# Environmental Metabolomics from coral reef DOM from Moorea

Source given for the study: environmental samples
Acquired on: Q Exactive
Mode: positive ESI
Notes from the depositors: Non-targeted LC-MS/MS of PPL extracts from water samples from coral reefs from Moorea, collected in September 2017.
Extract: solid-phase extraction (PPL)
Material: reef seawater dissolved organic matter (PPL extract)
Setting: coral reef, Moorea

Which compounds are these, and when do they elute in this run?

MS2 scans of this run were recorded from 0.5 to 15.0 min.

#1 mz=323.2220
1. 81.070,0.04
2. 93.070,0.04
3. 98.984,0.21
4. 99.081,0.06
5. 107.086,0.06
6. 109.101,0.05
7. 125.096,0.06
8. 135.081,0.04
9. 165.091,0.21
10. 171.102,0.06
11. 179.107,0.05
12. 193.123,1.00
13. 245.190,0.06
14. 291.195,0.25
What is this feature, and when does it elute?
Ion C19H31O4+, likely [M+H]+ of C19H30O4; structure open. Retention time: 645 s.
Annotated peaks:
- 81.070 = C6H9+
- 99.081 = C6H11O+
- 107.086 = C8H11+
- 109.101 = C8H13+
- 125.096 = C8H13O+
- 165.091 = C10H13O2+
- 171.102 = C9H15O3+
- 179.107 = C11H15O2+
- 193.123 = C12H17O2+
- 245.190 = C17H25O+ loss of C2H6O3
- 291.195 = C18H27O3+ loss of CH4O

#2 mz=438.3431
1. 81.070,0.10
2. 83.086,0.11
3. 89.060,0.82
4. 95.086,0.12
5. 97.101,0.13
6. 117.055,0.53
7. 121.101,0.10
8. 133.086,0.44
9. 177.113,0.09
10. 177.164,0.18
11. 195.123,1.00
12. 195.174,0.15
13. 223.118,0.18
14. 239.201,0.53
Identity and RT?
Ion C22H48NO7+, likely [M+NH4]+ of C22H44O7; structure open. Retention time: 614 s.
Annotated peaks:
- 81.070 = C6H9+
- 83.086 = C6H11+
- 89.060 = C4H9O2+
- 95.086 = C7H11+
- 97.101 = C7H13+
- 117.055 = C5H9O3+
- 121.101 = C9H13+
- 133.086 = C6H13O3+
- 177.113 = C8H17O4+
- 177.164 = C13H21+
- 195.123 = C8H19O5+
- 195.174 = C13H23O+
- 223.118 = C9H19O6+
- 239.201 = C15H27O2+

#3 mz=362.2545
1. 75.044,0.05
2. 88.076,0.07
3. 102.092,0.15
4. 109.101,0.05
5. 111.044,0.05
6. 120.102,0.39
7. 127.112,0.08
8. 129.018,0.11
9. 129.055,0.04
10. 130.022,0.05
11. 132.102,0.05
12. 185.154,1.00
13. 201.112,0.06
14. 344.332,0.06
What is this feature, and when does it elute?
Ion formula C18H36NO6+; adduct and structure open. Retention time: 639 s.
Annotated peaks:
- 75.044 = C3H7O2+
- 109.101 = C8H13+
- 111.044 = C6H7O2+
- 127.112 = C8H15O+
- 129.018 = C5H5O4+
- 129.055 = C6H9O3+
- 185.154 = C11H21O2+
- 201.112 = C10H17O4+

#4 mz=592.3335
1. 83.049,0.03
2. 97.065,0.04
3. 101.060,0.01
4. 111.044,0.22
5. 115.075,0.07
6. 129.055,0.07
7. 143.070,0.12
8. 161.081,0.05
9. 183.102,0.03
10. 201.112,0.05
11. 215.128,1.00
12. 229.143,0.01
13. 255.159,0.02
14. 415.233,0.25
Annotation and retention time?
Ion formula C28H50NO12+; adduct and structure open. Retention time: 617 s.
Annotated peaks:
- 111.044 = C6H7O2+
- 115.075 = C6H11O2+
- 129.055 = C6H9O3+
- 143.070 = C7H11O3+
- 161.081 = C7H13O4+
- 201.112 = C10H17O4+
- 215.128 = C11H19O4+
- 415.233 = C21H35O8+

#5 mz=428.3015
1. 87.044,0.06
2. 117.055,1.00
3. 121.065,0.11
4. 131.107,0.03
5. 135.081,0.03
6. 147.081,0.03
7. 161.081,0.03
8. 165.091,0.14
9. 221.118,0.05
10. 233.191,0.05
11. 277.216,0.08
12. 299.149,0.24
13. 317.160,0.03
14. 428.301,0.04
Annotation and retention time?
Ion C23H42NO6+, likely [M+NH4]+ of C23H38O6; structure open. Likely class: Benzene and substituted derivatives. Retention time: 646 s.
Annotated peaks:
- 87.044 = C4H7O2+
- 117.055 = C5H9O3+
- 121.065 = C8H9O+
- 165.091 = C10H13O2+
- 221.118 = C13H17O3+
- 233.191 = C16H25O+
- 277.216 = C18H29O2+
- 299.149 = C15H23O6+
- 428.301 = C23H42NO6+ (precursor)
Chance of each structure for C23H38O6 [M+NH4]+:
- COC(=O)COCCOCCOCCOc1ccc(C(C)(C)CC(C)(C)C)cc1 (in silico): 0.20
- CCCCCCCCc1ccc(OCCOCCOCCOCC(=O)OC)cc1: 0.04
- none of these: 0.76

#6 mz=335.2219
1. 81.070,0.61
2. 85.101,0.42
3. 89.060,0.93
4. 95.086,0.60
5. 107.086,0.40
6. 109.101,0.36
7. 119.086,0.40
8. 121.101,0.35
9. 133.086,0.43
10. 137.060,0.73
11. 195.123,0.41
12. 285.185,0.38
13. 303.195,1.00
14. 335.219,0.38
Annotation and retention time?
Ion formula C20H31O4+; adduct and structure open. Retention time: 615 s.
Annotated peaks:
- 81.070 = C6H9+
- 85.101 = C6H13+
- 95.086 = C7H11+
- 107.086 = C8H11+
- 109.101 = C8H13+
- 119.086 = C9H11+
- 121.101 = C9H13+
- 137.060 = C8H9O2+
- 285.185 = C19H25O2+ loss of CH6O2
- 303.195 = C19H27O3+ loss of CH4O
- 335.219 = C20H31O4+ (precursor)

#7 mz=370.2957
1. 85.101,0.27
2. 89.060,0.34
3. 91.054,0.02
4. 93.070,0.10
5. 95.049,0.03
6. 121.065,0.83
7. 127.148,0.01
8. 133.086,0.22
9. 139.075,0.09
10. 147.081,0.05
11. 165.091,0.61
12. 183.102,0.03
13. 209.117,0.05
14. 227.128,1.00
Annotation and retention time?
Ion C21H40NO4+, likely [M+NH4]+ of C21H36O4; structure open. Likely class: Phenol ethers. Retention time: 643 s.
Annotated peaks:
- 85.101 = C6H13+
- 93.070 = C7H9+
- 121.065 = C8H9O+
- 139.075 = C8H11O2+
- 147.081 = C10H11O+
- 165.091 = C10H13O2+
- 227.128 = C12H19O4+
Chance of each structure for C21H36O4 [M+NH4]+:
- CCCCCCC(C)(C)c1ccc(OCCOCCOCCO)cc1: 0.29
- none of these: 0.71

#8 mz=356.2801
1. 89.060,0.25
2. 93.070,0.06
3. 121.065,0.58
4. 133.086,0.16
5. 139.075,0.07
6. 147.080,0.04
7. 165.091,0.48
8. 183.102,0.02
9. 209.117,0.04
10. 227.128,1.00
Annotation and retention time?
Ion formula C20H38NO4+; adduct and structure open. Likely class: Benzene and substituted derivatives. Retention time: 626 s.
Annotated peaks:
- 93.070 = C7H9+
- 121.065 = C8H9O+
- 139.075 = C8H11O2+
- 165.091 = C10H13O2+
- 227.128 = C12H19O4+

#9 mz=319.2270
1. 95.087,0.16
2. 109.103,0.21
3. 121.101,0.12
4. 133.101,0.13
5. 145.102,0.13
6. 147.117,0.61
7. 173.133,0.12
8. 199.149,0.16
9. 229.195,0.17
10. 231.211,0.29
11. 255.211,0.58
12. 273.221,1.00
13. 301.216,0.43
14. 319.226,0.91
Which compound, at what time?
Ion formula C20H31O3+; adduct and structure open. Retention time: 614 s.
Annotated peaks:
- 121.101 = C9H13+
- 133.101 = C10H13+
- 145.102 = C11H13+
- 147.117 = C11H15+
- 173.133 = C13H17+
- 199.149 = C15H19+
- 229.195 = C17H25+ loss of C3H6O3
- 231.211 = C17H27+ loss of C3H4O3
- 255.211 = C19H27+ loss of CH2O2 + H2O
- 273.221 = C19H29O+ loss of CH2O2
- 301.216 = C20H29O2+ loss of H2O
- 319.226 = C20H31O3+ (precursor)

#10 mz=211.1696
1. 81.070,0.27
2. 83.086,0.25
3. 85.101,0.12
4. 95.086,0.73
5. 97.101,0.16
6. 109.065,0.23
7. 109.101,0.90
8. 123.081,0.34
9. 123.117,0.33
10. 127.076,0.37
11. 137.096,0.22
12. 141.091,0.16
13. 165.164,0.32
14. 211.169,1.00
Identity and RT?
Ion C13H23O2+, likely [M+H]+ of C13H22O2; structure open. Retention time: 607 s.
Annotated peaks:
- 81.070 = C6H9+
- 83.086 = C6H11+
- 85.101 = C6H13+
- 95.086 = C7H11+
- 97.101 = C7H13+
- 109.065 = C7H9O+
- 109.101 = C8H13+
- 123.081 = C8H11O+ loss of C5H12O
- 123.117 = C9H15+ loss of C4H8O2
- 127.076 = C7H11O2+ loss of C6H12
- 137.096 = C9H13O+ loss of C4H10O
- 141.091 = C8H13O2+ loss of C5H10
- 165.164 = C12H21+ loss of CH2O2
- 211.169 = C13H23O2+ (precursor)

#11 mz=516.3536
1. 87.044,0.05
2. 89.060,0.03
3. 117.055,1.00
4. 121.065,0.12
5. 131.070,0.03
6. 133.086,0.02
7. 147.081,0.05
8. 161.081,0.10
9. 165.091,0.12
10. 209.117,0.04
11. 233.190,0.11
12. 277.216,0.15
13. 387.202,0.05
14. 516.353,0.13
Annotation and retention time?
Ion C27H50NO8+, likely [M+NH4]+ of C27H46O8; structure open. Likely class: Benzene and substituted derivatives. Retention time: 643 s.
Annotated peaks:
- 87.044 = C4H7O2+
- 117.055 = C5H9O3+
- 121.065 = C8H9O+
- 147.081 = C10H11O+
- 161.081 = C7H13O4+
- 165.091 = C10H13O2+
- 209.117 = C12H17O3+
- 233.190 = C16H25O+
- 277.216 = C18H29O2+
- 387.202 = C19H31O8+
- 516.353 = C27H50NO8+ (precursor)
Chance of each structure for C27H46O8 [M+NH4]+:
- COC(=O)COCCOCCOCCOCCOCCOc1ccc(C(C)(C)CC(C)(C)C)cc1 (in silico): 0.23
- none of these: 0.77

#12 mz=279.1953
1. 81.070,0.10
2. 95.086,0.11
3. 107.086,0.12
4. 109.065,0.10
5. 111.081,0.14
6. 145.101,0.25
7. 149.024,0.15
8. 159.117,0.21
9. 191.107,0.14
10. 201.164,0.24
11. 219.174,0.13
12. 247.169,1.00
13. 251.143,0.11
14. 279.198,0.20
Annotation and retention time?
Ion formula C17H27O3+; adduct and structure open. Retention time: 622 s.
Annotated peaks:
- 81.070 = C6H9+
- 95.086 = C7H11+
- 107.086 = C8H11+
- 109.065 = C7H9O+
- 111.081 = C7H11O+
- 145.101 = C11H13+
- 159.117 = C12H15+
- 191.107 = C12H15O2+ loss of C5H12O
- 201.164 = C15H21+ loss of C2H6O3
- 219.174 = C15H23O+ loss of C2H4O2
- 247.169 = C16H23O2+ loss of CH4O
- 279.198 = C17H27O3+ (precursor)

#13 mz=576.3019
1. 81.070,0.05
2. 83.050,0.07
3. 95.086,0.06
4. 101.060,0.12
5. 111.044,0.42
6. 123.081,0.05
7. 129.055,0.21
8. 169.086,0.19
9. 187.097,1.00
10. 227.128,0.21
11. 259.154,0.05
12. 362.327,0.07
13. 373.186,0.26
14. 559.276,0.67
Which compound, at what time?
Ion C27H46NO12+, likely [M+NH4]+ of C27H42O12; structure open. Retention time: 602 s.
Annotated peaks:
- 81.070 = C6H9+
- 83.050 = C5H7O+
- 95.086 = C7H11+
- 101.060 = C5H9O2+
- 111.044 = C6H7O2+
- 123.081 = C8H11O+
- 129.055 = C6H9O3+
- 169.086 = C9H13O3+
- 187.097 = C9H15O4+
- 227.128 = C12H19O4+
- 259.154 = C13H23O5+
- 373.186 = C18H29O8+
- 559.276 = C27H43O12+ loss of NH3

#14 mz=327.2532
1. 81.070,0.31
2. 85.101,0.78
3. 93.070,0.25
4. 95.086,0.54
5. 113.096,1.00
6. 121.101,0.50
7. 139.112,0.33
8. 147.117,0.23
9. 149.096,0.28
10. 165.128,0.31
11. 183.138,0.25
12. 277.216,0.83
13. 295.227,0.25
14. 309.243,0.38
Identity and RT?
Ion C19H35O4+, likely [M+H]+ of C19H34O4; structure open. Likely class: Fatty Acyls. Retention time: 605 s.
Annotated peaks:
- 81.070 = C6H9+
- 85.101 = C6H13+
- 93.070 = C7H9+
- 95.086 = C7H11+
- 113.096 = C7H13O+
- 121.101 = C9H13+
- 139.112 = C9H15O+
- 147.117 = C11H15+
- 149.096 = C10H13O+
- 165.128 = C11H17O+
- 183.138 = C11H19O2+
- 277.216 = C18H29O2+ loss of CH6O2
- 295.227 = C18H31O3+ loss of CH4O
- 309.243 = C19H33O3+ loss of H2O

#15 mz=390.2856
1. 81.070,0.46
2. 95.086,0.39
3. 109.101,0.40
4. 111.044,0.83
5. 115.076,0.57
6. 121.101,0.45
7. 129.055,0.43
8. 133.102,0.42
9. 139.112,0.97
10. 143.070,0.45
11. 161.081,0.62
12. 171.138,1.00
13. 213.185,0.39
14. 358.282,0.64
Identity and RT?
Ion C20H40NO6+, likely [M+NH4]+ of C20H36O6; structure open. Retention time: 648 s.
Annotated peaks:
- 81.070 = C6H9+
- 95.086 = C7H11+
- 109.101 = C8H13+
- 111.044 = C6H7O2+
- 115.076 = C6H11O2+
- 121.101 = C9H13+
- 129.055 = C6H9O3+
- 133.102 = C10H13+
- 139.112 = C9H15O+
- 143.070 = C7H11O3+
- 161.081 = C7H13O4+
- 171.138 = C10H19O2+
- 213.185 = C13H25O2+

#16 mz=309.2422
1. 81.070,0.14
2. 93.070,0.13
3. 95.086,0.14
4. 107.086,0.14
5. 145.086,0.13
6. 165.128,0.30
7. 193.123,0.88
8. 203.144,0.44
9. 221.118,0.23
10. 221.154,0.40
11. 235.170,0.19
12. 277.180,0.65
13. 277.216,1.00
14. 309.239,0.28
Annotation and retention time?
Ion formula C19H33O3+; adduct and structure open. Retention time: 632 s.
Annotated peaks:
- 81.070 = C6H9+
- 93.070 = C7H9+
- 95.086 = C7H11+
- 107.086 = C8H11+
- 145.086 = C7H13O3+
- 165.128 = C11H17O+
- 193.123 = C12H17O2+
- 221.154 = C14H21O2+ loss of C5H12O
- 235.170 = C15H23O2+ loss of C4H10O
- 277.216 = C18H29O2+ loss of CH4O
- 309.239 = C19H33O3+ (precursor)

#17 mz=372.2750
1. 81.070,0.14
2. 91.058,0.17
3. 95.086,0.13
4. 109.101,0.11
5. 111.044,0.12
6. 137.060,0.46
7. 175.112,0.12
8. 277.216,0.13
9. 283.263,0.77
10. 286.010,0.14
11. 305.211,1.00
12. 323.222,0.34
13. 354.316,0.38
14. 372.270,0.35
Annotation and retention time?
Ion C20H38NO5+, likely [M+NH4]+ of C20H34O5; structure open. Retention time: 629 s.
Annotated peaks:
- 81.070 = C6H9+
- 95.086 = C7H11+
- 109.101 = C8H13+
- 111.044 = C6H7O2+
- 137.060 = C8H9O2+
- 175.112 = C12H15O+
- 277.216 = C18H29O2+ loss of C2H9NO3
- 283.263 = C18H35O2+ loss of C2H3NO3
- 305.211 = C19H29O3+ loss of CH9NO2
- 323.222 = C19H31O4+ loss of CH7NO
Chance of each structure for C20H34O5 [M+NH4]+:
- COC(=O)CCCCCCCCCCCCC1(O)OC(=O)C(C)=C1C: 0.08
- COC1(CCCCCCCCCCCCC(=O)O)OC(=O)C(C)=C1C (in silico): 0.07
- none of these: 0.85

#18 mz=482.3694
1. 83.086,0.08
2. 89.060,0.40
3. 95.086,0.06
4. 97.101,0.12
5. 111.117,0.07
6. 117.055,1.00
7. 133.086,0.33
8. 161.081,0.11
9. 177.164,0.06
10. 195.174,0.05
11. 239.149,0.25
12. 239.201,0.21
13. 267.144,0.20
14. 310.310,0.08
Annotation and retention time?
Ion C24H52NO8+, likely [M+NH4]+ of C24H48O8; structure open. Retention time: 613 s.
Annotated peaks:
- 83.086 = C6H11+
- 89.060 = C4H9O2+
- 95.086 = C7H11+
- 97.101 = C7H13+
- 111.117 = C8H15+
- 117.055 = C5H9O3+
- 133.086 = C6H13O3+
- 161.081 = C7H13O4+
- 177.164 = C13H21+
- 195.174 = C13H23O+
- 239.149 = C10H23O6+
- 239.201 = C15H27O2+
- 267.144 = C11H23O7+

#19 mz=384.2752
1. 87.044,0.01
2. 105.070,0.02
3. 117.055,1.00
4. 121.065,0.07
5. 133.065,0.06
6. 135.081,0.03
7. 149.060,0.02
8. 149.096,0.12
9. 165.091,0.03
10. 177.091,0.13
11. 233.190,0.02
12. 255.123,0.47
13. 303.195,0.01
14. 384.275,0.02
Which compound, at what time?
Ion formula C21H38NO5+; adduct and structure open. Likely class: Benzene and substituted derivatives. Retention time: 647 s.
Annotated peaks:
- 117.055 = C5H9O3+
- 121.065 = C8H9O+
- 133.065 = C9H9O+
- 149.096 = C10H13O+
- 177.091 = C11H13O2+
- 255.123 = C13H19O5+
- 384.275 = C21H38NO5+ (precursor)

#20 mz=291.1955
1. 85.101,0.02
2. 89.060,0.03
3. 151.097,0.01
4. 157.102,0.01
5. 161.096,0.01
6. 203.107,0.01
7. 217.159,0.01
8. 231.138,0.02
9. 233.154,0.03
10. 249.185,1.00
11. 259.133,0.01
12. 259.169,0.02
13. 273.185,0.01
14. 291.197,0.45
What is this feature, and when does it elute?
Ion formula C18H27O3+; adduct and structure open. Retention time: 608 s.
Annotated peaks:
- 249.185 = C16H25O2+ loss of C2H2O
- 291.197 = C18H27O3+ (precursor)

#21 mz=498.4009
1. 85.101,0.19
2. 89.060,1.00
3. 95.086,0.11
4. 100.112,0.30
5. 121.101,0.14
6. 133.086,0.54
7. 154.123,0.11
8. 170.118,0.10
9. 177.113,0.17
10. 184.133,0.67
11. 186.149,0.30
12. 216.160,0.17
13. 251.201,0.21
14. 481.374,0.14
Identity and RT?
Ion formula C25H56NO8+; adduct and structure open. Likely class: Organooxygen compounds. Retention time: 637 s.
Annotated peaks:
- 85.101 = C6H13+
- 89.060 = C4H9O2+
- 95.086 = C7H11+
- 121.101 = C9H13+
- 133.086 = C6H13O3+
- 154.123 = C9H16NO+
- 170.118 = C9H16NO2+
- 177.113 = C8H17O4+
- 184.133 = C10H18NO2+
- 186.149 = C10H20NO2+
- 216.160 = C11H22NO3+
- 251.201 = C16H27O2+
- 481.374 = C25H53O8+ loss of NH3

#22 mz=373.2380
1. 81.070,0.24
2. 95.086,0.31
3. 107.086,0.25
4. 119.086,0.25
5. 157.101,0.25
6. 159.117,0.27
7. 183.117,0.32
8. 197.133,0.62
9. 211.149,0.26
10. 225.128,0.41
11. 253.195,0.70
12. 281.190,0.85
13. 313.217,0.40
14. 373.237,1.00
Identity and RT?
Ion formula C23H33O4+; adduct and structure open. Retention time: 638 s.
Annotated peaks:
- 81.070 = C6H9+
- 95.086 = C7H11+
- 107.086 = C8H11+
- 119.086 = C9H11+
- 157.101 = C12H13+
- 159.117 = C12H15+
- 183.117 = C14H15+
- 197.133 = C15H17+
- 211.149 = C16H19+
- 225.128 = C16H17O+
- 253.195 = C19H25+
- 281.190 = C20H25O+ loss of C3H8O3
- 313.217 = C21H29O2+ loss of C2H4O2
- 373.237 = C23H33O4+ (precursor)

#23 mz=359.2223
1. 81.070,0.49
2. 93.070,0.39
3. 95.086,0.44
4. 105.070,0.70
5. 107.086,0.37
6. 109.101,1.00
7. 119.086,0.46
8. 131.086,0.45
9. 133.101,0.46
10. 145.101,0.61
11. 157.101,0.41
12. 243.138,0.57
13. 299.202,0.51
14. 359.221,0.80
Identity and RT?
Ion formula C22H31O4+; adduct and structure open. Retention time: 627 s.
Annotated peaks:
- 81.070 = C6H9+
- 93.070 = C7H9+
- 95.086 = C7H11+
- 105.070 = C8H9+
- 107.086 = C8H11+
- 109.101 = C8H13+
- 119.086 = C9H11+
- 131.086 = C10H11+
- 133.101 = C10H13+
- 145.101 = C11H13+
- 157.101 = C12H13+
- 243.138 = C16H19O2+
- 359.221 = C22H31O4+ (precursor)

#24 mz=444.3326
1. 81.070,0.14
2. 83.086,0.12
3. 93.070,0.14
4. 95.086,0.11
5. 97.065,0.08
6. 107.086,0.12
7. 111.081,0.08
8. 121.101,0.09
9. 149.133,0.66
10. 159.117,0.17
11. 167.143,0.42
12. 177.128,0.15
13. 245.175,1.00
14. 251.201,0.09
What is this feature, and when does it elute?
Ion formula C24H46NO6+; adduct and structure open. Retention time: 648 s.
Annotated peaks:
- 81.070 = C6H9+
- 83.086 = C6H11+
- 93.070 = C7H9+
- 95.086 = C7H11+
- 97.065 = C6H9O+
- 107.086 = C8H11+
- 111.081 = C7H11O+
- 121.101 = C9H13+
- 149.133 = C11H17+
- 159.117 = C12H15+
- 167.143 = C11H19O+
- 177.128 = C12H17O+
- 245.175 = C13H25O4+
- 251.201 = C16H27O2+

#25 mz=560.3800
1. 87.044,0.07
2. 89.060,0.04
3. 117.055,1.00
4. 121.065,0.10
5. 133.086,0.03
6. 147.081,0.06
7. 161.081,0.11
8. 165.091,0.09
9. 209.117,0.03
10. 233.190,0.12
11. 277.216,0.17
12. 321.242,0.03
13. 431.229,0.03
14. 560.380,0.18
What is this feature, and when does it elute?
Ion C29H54NO9+, likely [M+NH4]+ of C29H50O9; structure open. Likely class: Benzene and substituted derivatives. Retention time: 642 s.
Annotated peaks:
- 87.044 = C4H7O2+
- 89.060 = C4H9O2+
- 117.055 = C5H9O3+
- 121.065 = C8H9O+
- 147.081 = C10H11O+
- 161.081 = C7H13O4+
- 165.091 = C10H13O2+
- 233.190 = C16H25O+
- 277.216 = C18H29O2+
- 560.380 = C29H54NO9+ (precursor)
Chance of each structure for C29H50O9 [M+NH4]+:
- COC(=O)COCCOCCOCCOCCOCCOCCOc1ccc(C(C)(C)CC(C)(C)C)cc1 (in silico): 0.22
- CCCCCCCCc1ccc(OCCOCCOCCOCCOCCOCCOCC(=O)OC)cc1: 0.04
- none of these: 0.74

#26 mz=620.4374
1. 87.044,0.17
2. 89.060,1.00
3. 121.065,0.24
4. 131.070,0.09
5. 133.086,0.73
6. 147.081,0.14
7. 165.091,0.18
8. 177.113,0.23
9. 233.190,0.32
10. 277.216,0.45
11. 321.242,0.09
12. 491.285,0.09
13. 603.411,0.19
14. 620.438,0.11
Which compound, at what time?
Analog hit: Nonoxynol-9 | CCCCCCCCCc1ccc(OCCOCCOCCOCCOCCOCCOCCOCCOCCO)cc1 | [M+NH4]+ | delta -14.0157 | -CH2. That gives C32H58O10 ([M+NH4]+). Probably one CH2 fewer (demethylated form or lower homolog); the site is not known. The formula is firmer than the structure. Retention time: 622 s.
Annotated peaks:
- 87.044 = C4H7O2+
- 89.060 = C4H9O2+
- 121.065 = C8H9O+
- 131.070 = C6H11O3+
- 133.086 = C6H13O3+
- 147.081 = C10H11O+
- 165.091 = C10H13O2+
- 177.113 = C8H17O4+
- 233.190 = C16H25O+
- 277.216 = C18H29O2+
- 321.242 = C20H33O3+
- 491.285 = C24H43O10+
- 603.411 = C32H59O10+ loss of NH3
- 620.438 = C32H62NO10+ (precursor)

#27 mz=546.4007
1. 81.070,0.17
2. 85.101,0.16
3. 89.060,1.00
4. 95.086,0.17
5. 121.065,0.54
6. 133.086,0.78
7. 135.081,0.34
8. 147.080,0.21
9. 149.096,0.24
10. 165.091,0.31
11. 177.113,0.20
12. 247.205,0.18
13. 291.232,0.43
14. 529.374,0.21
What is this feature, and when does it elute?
Ion formula C29H56NO8+; adduct and structure open. Retention time: 646 s.
Annotated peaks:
- 81.070 = C6H9+
- 85.101 = C6H13+
- 95.086 = C7H11+
- 121.065 = C8H9O+
- 135.081 = C9H11O+
- 147.080 = C10H11O+
- 149.096 = C10H13O+
- 165.091 = C10H13O2+
- 247.205 = C17H27O+
- 291.232 = C19H31O2+
- 529.374 = C29H53O8+ loss of NH3

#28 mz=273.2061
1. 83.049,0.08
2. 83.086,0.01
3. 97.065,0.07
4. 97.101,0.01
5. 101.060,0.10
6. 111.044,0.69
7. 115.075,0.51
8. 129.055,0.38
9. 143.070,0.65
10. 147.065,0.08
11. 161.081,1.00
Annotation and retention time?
Ion C15H29O4+, likely [M+H]+ of C15H28O4; structure open. Likely class: Fatty Acyls. Retention time: 644 s.
Annotated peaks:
- 83.049 = C5H7O+
- 97.065 = C6H9O+
- 101.060 = C5H9O2+
- 111.044 = C6H7O2+
- 115.075 = C6H11O2+
- 129.055 = C6H9O3+
- 143.070 = C7H11O3+
- 147.065 = C6H11O4+
- 161.081 = C7H13O4+

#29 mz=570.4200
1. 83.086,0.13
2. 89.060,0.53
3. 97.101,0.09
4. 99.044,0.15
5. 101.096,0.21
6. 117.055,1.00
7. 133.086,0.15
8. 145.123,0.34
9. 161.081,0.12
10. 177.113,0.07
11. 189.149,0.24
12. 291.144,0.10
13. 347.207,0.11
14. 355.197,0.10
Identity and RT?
Ion C28H60NO10+, likely [M+NH4]+ of C28H56O10; structure open. Retention time: 603 s.
Annotated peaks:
- 83.086 = C6H11+
- 89.060 = C4H9O2+
- 97.101 = C7H13+
- 99.044 = C5H7O2+
- 101.096 = C6H13O+
- 117.055 = C5H9O3+
- 133.086 = C6H13O3+
- 145.123 = C8H17O2+
- 161.081 = C7H13O4+
- 177.113 = C8H17O4+
- 189.149 = C10H21O3+
- 291.144 = C13H23O7+
- 355.197 = C15H31O9+

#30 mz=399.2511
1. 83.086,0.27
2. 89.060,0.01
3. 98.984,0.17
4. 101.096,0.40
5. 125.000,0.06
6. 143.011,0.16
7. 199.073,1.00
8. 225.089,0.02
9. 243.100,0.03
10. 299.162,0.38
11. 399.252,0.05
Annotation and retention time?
[M+H]+, C18H39O7P, CCCCOCCOP(=O)(OCCOCCCC)OCCOCCCC, Tri(butoxyethyl)phosphate [level 2]. (Organic phosphoric acids and derivatives). Retention time: 625 s.
Annotated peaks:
- 83.086 = C6H11+
- 98.984 = H4O4P+
- 101.096 = C6H13O+ (*CCOCCCC)
- 125.000 = C2H6O4P+
- 143.011 = C2H8O5P+
- 199.073 = C6H16O5P+
- 225.089 = C8H18O5P+
- 243.100 = C8H20O6P+
- 299.162 = C12H28O6P+ (*OP(=O)(OCCOCCCC)OCCOCCCC)
- 399.252 = C18H40O7P+ (precursor)

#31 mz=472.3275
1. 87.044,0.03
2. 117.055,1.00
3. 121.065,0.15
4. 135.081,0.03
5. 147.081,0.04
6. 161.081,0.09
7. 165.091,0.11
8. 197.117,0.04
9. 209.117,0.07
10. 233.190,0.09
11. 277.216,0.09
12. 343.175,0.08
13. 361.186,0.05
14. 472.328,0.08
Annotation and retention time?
Ion C25H46NO7+, likely [M+NH4]+ of C25H42O7; structure open. Likely class: Benzene and substituted derivatives. Retention time: 644 s.
Annotated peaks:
- 117.055 = C5H9O3+
- 121.065 = C8H9O+
- 147.081 = C10H11O+
- 161.081 = C7H13O4+
- 165.091 = C10H13O2+
- 209.117 = C12H17O3+
- 233.190 = C16H25O+
- 277.216 = C18H29O2+
- 343.175 = C17H27O7+
- 472.328 = C25H46NO7+ (precursor)
Chance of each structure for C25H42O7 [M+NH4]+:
- COC(=O)COCCOCCOCCOCCOc1ccc(C(C)(C)CC(C)(C)C)cc1 (in silico): 0.21
- CCCCCCCCc1ccc(OCCOCCOCCOCCOCC(=O)OC)cc1: 0.04
- none of these: 0.75

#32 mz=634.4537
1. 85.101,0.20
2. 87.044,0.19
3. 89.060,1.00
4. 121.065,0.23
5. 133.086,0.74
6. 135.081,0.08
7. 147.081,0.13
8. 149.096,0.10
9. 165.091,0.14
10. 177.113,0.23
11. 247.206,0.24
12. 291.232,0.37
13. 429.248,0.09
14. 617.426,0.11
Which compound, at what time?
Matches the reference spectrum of Nonoxynol-9. Formula C33H60O10, ion [M+NH4]+, structure CCCCCCCCCc1ccc(OCCOCCOCCOCCOCCOCCOCCOCCOCCO)cc1. Class: Benzenoids / Phenol ethers. Retention time: 639 s.
Annotated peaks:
- 85.101 = C6H13+ (*CCCCCC)
- 87.044 = C4H7O2+
- 89.060 = C4H9O2+ (*CCOCCO)
- 121.065 = C8H9O+
- 133.086 = C6H13O3+ (*CCOCCOCCO)
- 135.081 = C9H11O+
- 147.081 = C10H11O+
- 149.096 = C10H13O+
- 165.091 = C10H13O2+
- 177.113 = C8H17O4+ (*CCOCCOCCOCCO)
- 247.206 = C17H27O+ (*CCOc1ccc(CCCCCCCCC)cc1)
- 291.232 = C19H31O2+ (*CCOCCOc1ccc(CCCCCCCCC)cc1)
- 617.426 = C33H61O10+ loss of NH3
